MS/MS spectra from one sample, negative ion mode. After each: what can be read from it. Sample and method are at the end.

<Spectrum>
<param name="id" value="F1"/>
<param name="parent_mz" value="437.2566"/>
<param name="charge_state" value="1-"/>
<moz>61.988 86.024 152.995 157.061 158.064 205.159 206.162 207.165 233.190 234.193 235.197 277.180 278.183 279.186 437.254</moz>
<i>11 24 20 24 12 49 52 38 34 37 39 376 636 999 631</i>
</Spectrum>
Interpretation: No annotation. Retention time: 588 s. CE 35.

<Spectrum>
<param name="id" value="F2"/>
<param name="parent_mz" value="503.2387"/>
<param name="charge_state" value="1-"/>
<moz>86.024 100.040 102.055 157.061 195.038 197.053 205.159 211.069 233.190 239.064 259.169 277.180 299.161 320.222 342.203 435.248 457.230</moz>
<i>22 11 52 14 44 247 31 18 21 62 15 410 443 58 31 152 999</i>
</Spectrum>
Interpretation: Ion C24H36N2NaO8-, likely [M-H+HCOONa]- of C23H36N2O6; structure open. Another ion of the same compound would help confirm this. Retention time: 588 s. CE 35.
Fragment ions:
102.055 C4H8NO2-
195.038 C6H8N2NaO4-
197.053 C6H10N2NaO4-
239.064 C8H12N2NaO5-
277.180 C17H25O3-
299.161 C17H24NaO3-
320.222 C19H30NO3-
435.248 C23H35N2O6- loss of CHNaO2
457.230 C23H34N2NaO6- loss of CH2O2

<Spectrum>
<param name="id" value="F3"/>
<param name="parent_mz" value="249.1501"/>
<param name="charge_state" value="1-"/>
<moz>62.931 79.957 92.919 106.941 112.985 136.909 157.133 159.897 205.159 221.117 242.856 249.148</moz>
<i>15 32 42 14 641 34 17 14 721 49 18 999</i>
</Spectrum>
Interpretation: Ion C15H21O3-, likely [M-H]- of C15H22O3; structure open. Retention time: 590 s. CE 35.
Possible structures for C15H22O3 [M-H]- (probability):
3,5-Di-Tert-Butyl-4-Hydroxybenzoic Acid, CC(C)(C)c1cc(C(=O)O)cc(C(C)(C)C)c1O (15%)
3,5-ditert-butyl-2-hydroxybenzoic acid, CC(C)(C)c1cc(C(=O)O)c(O)c(C(C)(C)C)c1 (6%)
other (79%)
Fragment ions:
205.159 C14H21O- loss of CO2
221.117 C13H17O3- loss of C2H4
249.148 C15H21O3- (precursor)

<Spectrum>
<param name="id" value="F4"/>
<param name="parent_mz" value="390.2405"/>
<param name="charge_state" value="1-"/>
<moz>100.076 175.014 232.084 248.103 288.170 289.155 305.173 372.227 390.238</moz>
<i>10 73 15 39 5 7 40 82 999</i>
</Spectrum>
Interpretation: Ion formula C21H32N3O4-; adduct and structure open. Retention time: 593 s. CE 35.
Fragment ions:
100.076 C5H10NO-
232.084 C12H12N2O3-•
248.103 C12H14N3O3-
288.170 C16H22N3O2-
289.155 C16H21N2O3-
305.173 C18H25O4- loss of C3H7N3
372.227 C21H30N3O3- loss of H2O
390.238 C21H32N3O4- (precursor)

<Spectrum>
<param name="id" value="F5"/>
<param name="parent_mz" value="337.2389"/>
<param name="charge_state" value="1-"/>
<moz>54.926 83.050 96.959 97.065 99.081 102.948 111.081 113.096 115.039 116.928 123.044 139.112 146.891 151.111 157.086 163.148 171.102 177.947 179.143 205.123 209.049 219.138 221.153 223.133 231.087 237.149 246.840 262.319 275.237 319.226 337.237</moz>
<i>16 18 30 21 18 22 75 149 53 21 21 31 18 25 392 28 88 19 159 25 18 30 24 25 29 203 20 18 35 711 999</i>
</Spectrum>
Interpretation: Ion formula C20H33O4-; adduct and structure open. Retention time: 593 s. CE 35.
Fragment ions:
111.081 C7H11O-
113.096 C7H13O-
115.039 C5H7O3-
139.112 C9H15O-
157.086 C8H13O3-
171.102 C9H15O3-
179.143 C12H19O-
219.138 C14H19O2-
237.149 C14H21O3-
275.237 C19H31O- loss of CH2O3
319.226 C20H31O3- loss of H2O
337.237 C20H33O4- (precursor)

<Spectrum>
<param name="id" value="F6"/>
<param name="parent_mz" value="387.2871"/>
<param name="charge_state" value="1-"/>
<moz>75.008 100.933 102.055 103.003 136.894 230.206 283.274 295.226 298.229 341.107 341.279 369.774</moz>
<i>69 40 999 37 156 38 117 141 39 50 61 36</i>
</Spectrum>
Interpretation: Ion formula C20H39N2O5-; adduct and structure open. Retention time: 595 s. CE 35.
Fragment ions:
75.008 C2H3O3-
102.055 C4H8NO2-
283.274 C17H35N2O-
295.226 C18H31O3- loss of C2H8N2O2
341.279 C19H37N2O3- loss of CH2O2

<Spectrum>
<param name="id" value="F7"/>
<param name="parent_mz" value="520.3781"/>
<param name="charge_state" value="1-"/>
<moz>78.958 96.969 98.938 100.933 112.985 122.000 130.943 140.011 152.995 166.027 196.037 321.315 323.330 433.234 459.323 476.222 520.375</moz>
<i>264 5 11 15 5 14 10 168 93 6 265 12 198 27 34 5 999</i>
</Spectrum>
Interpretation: Ion formula C27H55NO6P-; adduct and structure open. Retention time: 596 s. CE 35.
Fragment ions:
78.958 O3P-
122.000 C2H5NO3P-
140.011 C2H7NO4P-
152.995 C3H6O5P-
196.037 C5H11NO5P-
321.315 C22H41O-
323.330 C22H43O-
459.323 C25H48O5P- loss of C2H7NO
520.375 C27H55NO6P- (precursor)

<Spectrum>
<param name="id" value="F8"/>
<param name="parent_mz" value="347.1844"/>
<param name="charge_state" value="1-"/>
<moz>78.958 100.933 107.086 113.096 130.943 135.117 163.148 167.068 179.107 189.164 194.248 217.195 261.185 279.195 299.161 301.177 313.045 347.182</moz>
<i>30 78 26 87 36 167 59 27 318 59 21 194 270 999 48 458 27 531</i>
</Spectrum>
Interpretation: Ion formula C18H28NaO5-; adduct and structure open. Another ion of the same compound would help confirm this. Retention time: 606 s. CE 35.
Fragment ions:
113.096 C7H13O-
135.117 C10H15-
163.148 C12H19-
179.107 C11H15O2-
189.164 C14H21-
217.195 C16H25-
261.185 C17H25O2- loss of CH3NaO3
279.195 C17H27O3- loss of CHNaO2
299.161 C17H24NaO3- loss of CH4O2
301.177 C17H26NaO3- loss of CH2O2
347.182 C18H28NaO5- (precursor)

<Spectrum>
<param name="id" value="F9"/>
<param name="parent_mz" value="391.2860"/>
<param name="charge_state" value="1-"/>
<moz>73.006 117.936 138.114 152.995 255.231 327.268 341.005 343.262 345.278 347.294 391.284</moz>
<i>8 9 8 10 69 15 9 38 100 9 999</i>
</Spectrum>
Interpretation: Ion formula C24H39O4-; adduct and structure open. Retention time: 606 s. CE 35.
Fragment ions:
255.231 C16H31O2-
327.268 C23H35O- loss of CH2O2 + H2O
343.262 C23H35O2- loss of CH4O2
345.278 C23H37O2- loss of CH2O2
347.294 C23H39O2- loss of CO2
391.284 C24H39O4- (precursor)

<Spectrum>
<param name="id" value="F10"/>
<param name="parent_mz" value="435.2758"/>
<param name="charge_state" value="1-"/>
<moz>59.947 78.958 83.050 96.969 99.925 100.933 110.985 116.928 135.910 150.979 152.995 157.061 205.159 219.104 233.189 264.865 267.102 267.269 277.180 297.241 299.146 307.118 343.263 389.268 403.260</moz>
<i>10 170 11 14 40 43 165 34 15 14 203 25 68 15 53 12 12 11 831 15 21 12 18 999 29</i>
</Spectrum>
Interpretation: Ion formula C25H39O6-; adduct and structure open. Another ion of the same compound would help confirm this. Retention time: 608 s. CE 35.
Fragment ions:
205.159 C14H21O-
233.189 C16H25O-
277.180 C17H25O3-
389.268 C24H37O4- loss of CH2O2

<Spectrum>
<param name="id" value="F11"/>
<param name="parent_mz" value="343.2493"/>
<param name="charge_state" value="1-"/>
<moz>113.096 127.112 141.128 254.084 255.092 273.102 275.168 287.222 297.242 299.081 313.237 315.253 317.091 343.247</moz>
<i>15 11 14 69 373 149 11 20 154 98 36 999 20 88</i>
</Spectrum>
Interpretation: Ion formula C19H35O5-; adduct and structure open. Retention time: 609 s. CE 35.
Fragment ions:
297.242 C18H33O3- loss of CH2O2
315.253 C18H35O4- loss of CO
343.247 C19H35O5- (precursor)

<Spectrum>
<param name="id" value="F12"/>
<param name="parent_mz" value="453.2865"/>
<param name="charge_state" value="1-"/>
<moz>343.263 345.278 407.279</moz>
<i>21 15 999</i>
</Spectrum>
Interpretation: Ion formula C25H41O7-; adduct and structure open. Class: Steroids and steroid derivatives. Retention time: 610 s. CE 35.
Fragment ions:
407.279 C24H39O5- loss of CH2O2

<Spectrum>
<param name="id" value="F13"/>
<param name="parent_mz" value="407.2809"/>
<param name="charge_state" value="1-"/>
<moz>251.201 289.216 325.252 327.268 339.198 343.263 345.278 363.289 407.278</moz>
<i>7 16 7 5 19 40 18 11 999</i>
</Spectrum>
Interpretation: [M-H]- of C24H40O5: cholic acid, CC(CCC(=O)O)C1CCC2C3C(O)CC4CC(O)CCC4(C)C3CC(O)C12C, or an isomer much like it. Class: Steroids and steroid derivatives. Retention time: 611 s. CE 35.
Possible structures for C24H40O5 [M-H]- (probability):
cholic acid, CC(CCC(=O)O)C1CCC2C3C(O)CC4CC(O)CCC4(C)C3CC(O)C12C (36%)
3alpha,11beta,12beta-Trihydroxy-5beta-cholan-24-oic Acid, CC(CCC(=O)O)C1CCC2C3CCC4CC(O)CCC4(C)C3C(O)C(O)C12C (14%)
1,3,12-Trihydroxycholan-24-oic acid, CC(CCC(=O)O)C1CCC2C3CCC4CC(O)CC(O)C4(C)C3CC(O)C12C (6%)
avicholic acid, CC(CCC(=O)O)C1C(O)CC2C3C(O)CC4CC(O)CCC4(C)C3CCC21C (6%)
other (38%)
Fragment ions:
251.201 C16H27O2-
289.216 C19H29O2-
325.252 C23H33O- loss of CH6O4
327.268 C23H35O- loss of CH4O4
343.263 C23H35O2- loss of CH2O2 + H2O
345.278 C23H37O2- loss of CH2O3
363.289 C23H39O3- loss of CO2
407.278 C24H39O5- (precursor)

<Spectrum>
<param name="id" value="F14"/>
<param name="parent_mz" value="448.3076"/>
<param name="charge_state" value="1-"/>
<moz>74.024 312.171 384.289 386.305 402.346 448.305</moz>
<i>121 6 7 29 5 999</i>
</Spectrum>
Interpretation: [M-H]- of C26H43NO5: Glycoursodeoxycholic acid, CC(CCC(=O)NCC(=O)O)C1CCC2C3C(O)CC4CC(O)CCC4(C)C3CCC12C, or an isomer much like it. Retention time: 611 s. CE 35.
Possible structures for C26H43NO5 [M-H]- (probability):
glycodeoxycholic acid, CC(CCC(=O)NCC(=O)O)C1CCC2C3CCC4CC(O)CCC4(C)C3CC(O)C12C (30%)
Glycoursodeoxycholic acid, CC(CCC(=O)NCC(=O)O)C1CCC2C3C(O)CC4CC(O)CCC4(C)C3CCC12C (20%)
Glycohyodeoxycholic acid, CC(CCC(=O)NCC(=O)O)C1CCC2C3CC(O)C4CC(O)CCC4(C)C3CCC12C (17%)
other (33%)
Fragment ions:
74.024 C2H4NO2-
384.289 C25H38NO2- loss of CH2O2 + H2O
386.305 C25H40NO2- loss of CH2O3
448.305 C26H42NO5- (precursor)

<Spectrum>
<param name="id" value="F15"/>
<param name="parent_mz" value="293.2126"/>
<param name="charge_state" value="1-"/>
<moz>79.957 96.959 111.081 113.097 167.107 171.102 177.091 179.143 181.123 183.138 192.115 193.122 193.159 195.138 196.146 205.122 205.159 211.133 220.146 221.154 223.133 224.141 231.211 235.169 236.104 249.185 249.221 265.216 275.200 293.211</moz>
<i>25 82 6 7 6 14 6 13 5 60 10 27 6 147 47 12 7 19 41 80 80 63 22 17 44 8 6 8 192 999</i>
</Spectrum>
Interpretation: Ion C18H29O3-, likely [M-H]- of C18H30O3; structure open. Retention time: 612 s. CE 35.
Fragment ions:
171.102 C9H15O3-
179.143 C12H19O-
183.138 C11H19O2-
193.122 C12H17O2-
195.138 C12H19O2- loss of C6H10O
205.122 C13H17O2- loss of C5H12O
211.133 C12H19O3- loss of C6H10
220.146 C14H20O2-•
221.154 C14H21O2- loss of C4H8O
223.133 C13H19O3- loss of C5H10
224.141 C13H20O3-•
231.211 C17H27- loss of CH2O3
235.169 C15H23O2- loss of C3H6O
249.185 C16H25O2- loss of C2H4O
265.216 C17H29O2- loss of CO
275.200 C18H27O2- loss of H2O
293.211 C18H29O3- (precursor)

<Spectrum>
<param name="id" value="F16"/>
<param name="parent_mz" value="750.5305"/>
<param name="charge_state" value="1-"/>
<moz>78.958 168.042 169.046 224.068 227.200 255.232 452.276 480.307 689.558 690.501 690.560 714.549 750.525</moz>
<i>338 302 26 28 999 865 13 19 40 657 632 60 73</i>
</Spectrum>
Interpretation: Fragments are those of a phosphatidylcholine. Mass fits PC 14:0_16:0, C38H76NO8P, as [M+HCOO]-. Retention time: 613 s. CE 35.
Fragment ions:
78.958 O3P-
168.042 C4H11NO4P-
227.200 C14H27O2-
255.232 C16H31O2-
690.501 C37H73NO8P- loss of C2H4O2
750.525 C39H77NO10P- (precursor)

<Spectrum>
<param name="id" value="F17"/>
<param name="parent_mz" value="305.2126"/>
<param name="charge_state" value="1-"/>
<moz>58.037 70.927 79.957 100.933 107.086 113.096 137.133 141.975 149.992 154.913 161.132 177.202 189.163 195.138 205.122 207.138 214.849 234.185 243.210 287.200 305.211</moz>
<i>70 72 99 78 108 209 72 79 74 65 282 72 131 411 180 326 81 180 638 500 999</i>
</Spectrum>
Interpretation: Ion formula C19H29O3-; adduct and structure open. Retention time: 616 s. CE 35.
Fragment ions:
107.086 C8H11-
113.096 C7H13O-
137.133 C10H17-
161.132 C12H17-
189.163 C14H21-
195.138 C12H19O2-
205.122 C13H17O2-
207.138 C13H19O2- loss of C6H10O
243.210 C18H27- loss of CH2O3
287.200 C19H27O2- loss of H2O
305.211 C19H29O3- (precursor)

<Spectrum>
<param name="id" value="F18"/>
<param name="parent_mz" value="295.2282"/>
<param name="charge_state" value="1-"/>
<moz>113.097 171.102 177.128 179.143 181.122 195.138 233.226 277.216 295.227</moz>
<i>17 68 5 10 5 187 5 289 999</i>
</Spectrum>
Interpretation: Ion formula C18H31O3-; adduct and structure open. Class: Fatty Acyls. Retention time: 623 s. CE 35.
Fragment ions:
113.097 C7H13O-
171.102 C9H15O3-
195.138 C12H19O2-
277.216 C18H29O2- loss of H2O
295.227 C18H31O3- (precursor)

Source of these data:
Sample origin: Homo sapiens
Mass spectrometer: Thermo Fusion Tribrid Orbitrap
Clinical group: ulcerative colitis
Treatment: before FMT-AID
Material: colon biopsy
This injection: factor: Pre-FMT; sample source: Biopsy; chromatography: Reversed phase; ACQUITY UPLC CSH C18 (100 x 1 mm, 1.7 um)
Data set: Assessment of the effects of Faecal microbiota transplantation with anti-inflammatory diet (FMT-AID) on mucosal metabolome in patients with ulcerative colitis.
